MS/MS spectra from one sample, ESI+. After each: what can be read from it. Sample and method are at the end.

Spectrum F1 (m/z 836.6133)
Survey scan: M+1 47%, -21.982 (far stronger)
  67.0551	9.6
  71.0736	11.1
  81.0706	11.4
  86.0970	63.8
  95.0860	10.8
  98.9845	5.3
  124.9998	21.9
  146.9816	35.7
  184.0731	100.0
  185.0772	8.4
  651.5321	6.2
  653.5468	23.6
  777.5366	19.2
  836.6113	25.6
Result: The ion is C46H88NNaO8P+. Class: Glycerophospholipids. Another ion of the same compound would help confirm this. Elutes at 12.4 min. CE 40.
Peak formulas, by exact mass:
67.0551 C5H7+
81.0706 C6H9+
86.0970 C5H12N+
95.0860 C7H11+
146.9816 C2H5NaO4P+
836.6113 C46H88NNaO8P+ (precursor)

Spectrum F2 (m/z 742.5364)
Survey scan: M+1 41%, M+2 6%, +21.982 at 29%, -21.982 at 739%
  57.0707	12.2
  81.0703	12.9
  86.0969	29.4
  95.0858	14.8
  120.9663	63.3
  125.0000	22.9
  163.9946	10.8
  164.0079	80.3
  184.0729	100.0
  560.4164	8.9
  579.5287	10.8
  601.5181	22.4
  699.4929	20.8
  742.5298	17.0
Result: The ion is C39H78NNaO8P+. Another ion of the same compound would help confirm this. Elutes at 12.2 min. CE 40.
Peak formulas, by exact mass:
57.0707 C4H9+
81.0703 C6H9+
86.0969 C5H12N+
95.0858 C7H11+
164.0079 C2H8NNaO4P+
601.5181 C37H70NaO4+ (loss of C2H8NO4P)
699.4929 C37H73NaO8P+ (loss of C2H5N)
742.5298 C39H78NNaO8P+ (precursor)

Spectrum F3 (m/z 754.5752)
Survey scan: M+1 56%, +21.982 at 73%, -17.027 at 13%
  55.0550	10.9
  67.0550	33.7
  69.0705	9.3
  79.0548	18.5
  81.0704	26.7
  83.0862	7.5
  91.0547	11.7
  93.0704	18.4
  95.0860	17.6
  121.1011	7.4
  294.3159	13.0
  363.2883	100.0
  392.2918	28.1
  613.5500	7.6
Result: C43H81NO7P+; most likely C43H80NO7P as [M+H]+. No structure assigned. Class: Glycerophospholipids. Elutes at 12.4 min. CE 40.
Peak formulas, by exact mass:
55.0550 C4H7+
67.0550 C5H7+
69.0705 C5H9+
79.0548 C6H7+
81.0704 C6H9+
83.0862 C6H11+
91.0547 C7H7+
93.0704 C7H9+
95.0860 C7H11+
121.1011 C9H13+
294.3159 C20H40N+
363.2883 C23H39O3+
392.2918 C20H43NO4P+

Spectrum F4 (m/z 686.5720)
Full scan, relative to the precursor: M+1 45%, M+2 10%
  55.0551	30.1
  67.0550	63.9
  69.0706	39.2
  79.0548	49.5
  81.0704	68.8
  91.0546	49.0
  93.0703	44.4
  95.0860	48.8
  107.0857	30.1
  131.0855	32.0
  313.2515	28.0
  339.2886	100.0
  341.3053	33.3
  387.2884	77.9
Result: Lipid: DG 18:1_22:5 (C43H72O5, [M+NH4]+). Elutes at 12.0 min. CE 40.
Peak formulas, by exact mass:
55.0551 C4H7+
67.0550 C5H7+
69.0706 C5H9+
79.0548 C6H7+
81.0704 C6H9+
91.0546 C7H7+
93.0703 C7H9+
95.0860 C7H11+
107.0857 C8H11+
131.0855 C10H11+
339.2886 C21H39O3+
341.3053 C21H41O3+
387.2884 C25H39O3+

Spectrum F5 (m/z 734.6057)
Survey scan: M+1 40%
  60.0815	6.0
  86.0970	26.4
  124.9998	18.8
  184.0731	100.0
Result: Lipid: PC O-33:0 (C41H84NO7P, [M+H]+). Sum composition; the individual chains are not resolved. Elutes at 11.9 min. CE 40.
Peak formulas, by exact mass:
60.0815 C3H10N+
86.0970 C5H12N+
124.9998 C2H6O4P+
184.0731 C5H15NO4P+

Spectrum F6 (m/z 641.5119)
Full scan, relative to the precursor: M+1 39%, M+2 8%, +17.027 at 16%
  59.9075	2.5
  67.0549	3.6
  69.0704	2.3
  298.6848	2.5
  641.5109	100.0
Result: Tentative composition C39H70NaO5+. Elutes at 12.3 min. CE 40.
Peak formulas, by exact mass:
67.0549 C5H7+
69.0704 C5H9+
641.5109 C39H70NaO5+ (precursor)

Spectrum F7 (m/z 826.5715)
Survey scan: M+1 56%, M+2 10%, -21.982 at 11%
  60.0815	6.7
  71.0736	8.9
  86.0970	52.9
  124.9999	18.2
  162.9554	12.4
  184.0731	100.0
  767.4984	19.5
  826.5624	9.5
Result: Lipid PC 36:1 (C44H86NO8P, [M+K]+); chains and positions are not fixed. Another ion of the same compound would help confirm this. Elutes at 11.9 min. CE 40.
Peak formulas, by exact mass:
60.0815 C3H10N+
86.0970 C5H12N+
162.9554 C2H5KO4P+
767.4984 C41H77KO8P+ (loss of C3H9N)

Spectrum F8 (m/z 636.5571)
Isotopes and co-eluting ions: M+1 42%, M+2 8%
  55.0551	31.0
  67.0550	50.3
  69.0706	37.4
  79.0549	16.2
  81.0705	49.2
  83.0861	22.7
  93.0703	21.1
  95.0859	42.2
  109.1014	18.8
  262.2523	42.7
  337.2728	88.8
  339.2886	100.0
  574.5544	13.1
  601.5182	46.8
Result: The ion is C39H74NO5+. Class: Glycerolipids. Elutes at 12.5 min. CE 40.
Peak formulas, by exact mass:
55.0551 C4H7+
67.0550 C5H7+
69.0706 C5H9+
79.0549 C6H7+
81.0705 C6H9+
83.0861 C6H11+
93.0703 C7H9+
95.0859 C7H11+
109.1014 C8H13+
262.2523 C18H32N+
337.2728 C21H37O3+
339.2886 C21H39O3+
574.5544 C38H72NO2+ (loss of CH2O3)
601.5182 C39H69O4+ (loss of H2O + NH3)

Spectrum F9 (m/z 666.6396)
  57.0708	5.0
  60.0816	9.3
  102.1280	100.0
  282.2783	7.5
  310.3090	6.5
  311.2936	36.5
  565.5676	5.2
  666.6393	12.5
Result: The ion is C42H84NO4+. Elutes at 13.1 min. CE 40.
Peak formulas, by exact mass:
57.0708 C4H9+
60.0816 C3H10N+
102.1280 C6H16N+
282.2783 C18H36NO+
311.2936 C20H39O2+
666.6393 C42H84NO4+ (precursor)

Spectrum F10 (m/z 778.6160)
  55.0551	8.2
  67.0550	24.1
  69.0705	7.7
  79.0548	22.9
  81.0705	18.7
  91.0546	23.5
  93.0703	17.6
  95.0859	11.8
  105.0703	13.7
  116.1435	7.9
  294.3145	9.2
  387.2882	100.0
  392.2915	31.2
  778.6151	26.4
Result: Lipid HexCer 38:1;O2 (C44H85NO8, [M+Na]+); chains and positions are not fixed. Another ion of the same compound would help confirm this. Elutes at 12.5 min. CE 40.
Peak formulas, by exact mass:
55.0551 C4H7+
67.0550 C5H7+
69.0705 C5H9+
79.0548 C6H7+
81.0705 C6H9+
91.0546 C7H7+
93.0703 C7H9+
95.0859 C7H11+
105.0703 C8H9+
116.1435 C7H18N+
778.6151 C44H85NNaO8+ (precursor)

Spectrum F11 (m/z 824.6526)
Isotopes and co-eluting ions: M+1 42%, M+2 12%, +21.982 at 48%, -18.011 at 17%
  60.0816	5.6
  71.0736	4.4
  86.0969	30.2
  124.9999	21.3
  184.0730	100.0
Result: C48H91NO7P+; most likely C48H90NO7P as [M+H]+. No structure assigned. Class: Glycerophospholipids. Elutes at 13.1 min. CE 40.
Peak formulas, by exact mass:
60.0816 C3H10N+
86.0969 C5H12N+
124.9999 C2H6O4P+
184.0730 C5H15NO4P+

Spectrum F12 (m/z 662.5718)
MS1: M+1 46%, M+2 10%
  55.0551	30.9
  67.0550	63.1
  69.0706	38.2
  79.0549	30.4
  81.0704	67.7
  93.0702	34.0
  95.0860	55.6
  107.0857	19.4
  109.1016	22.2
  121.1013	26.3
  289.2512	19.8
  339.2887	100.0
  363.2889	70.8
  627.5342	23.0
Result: The ion is C41H76NO5+. Class: Glycerolipids. Elutes at 13.1 min. CE 40.
Peak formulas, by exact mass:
55.0551 C4H7+
67.0550 C5H7+
69.0706 C5H9+
79.0549 C6H7+
81.0704 C6H9+
93.0702 C7H9+
95.0860 C7H11+
107.0857 C8H11+
109.1016 C8H13+
121.1013 C9H13+
339.2887 C21H39O3+
363.2889 C23H39O3+
627.5342 C41H71O4+ (loss of H2O + NH3)

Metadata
Sample origin: Mus musculus
Mass spectrometer: Thermo Q Exactive Plus Orbitrap
Genotype: Fgf21 floxed control (wild type)
Material: heart
Time: 3 days post-surgery
Method: positive ion mode, reversed phase C18
Treatment: sham surgery (control)
Sample: sample source: Heart
Dataset: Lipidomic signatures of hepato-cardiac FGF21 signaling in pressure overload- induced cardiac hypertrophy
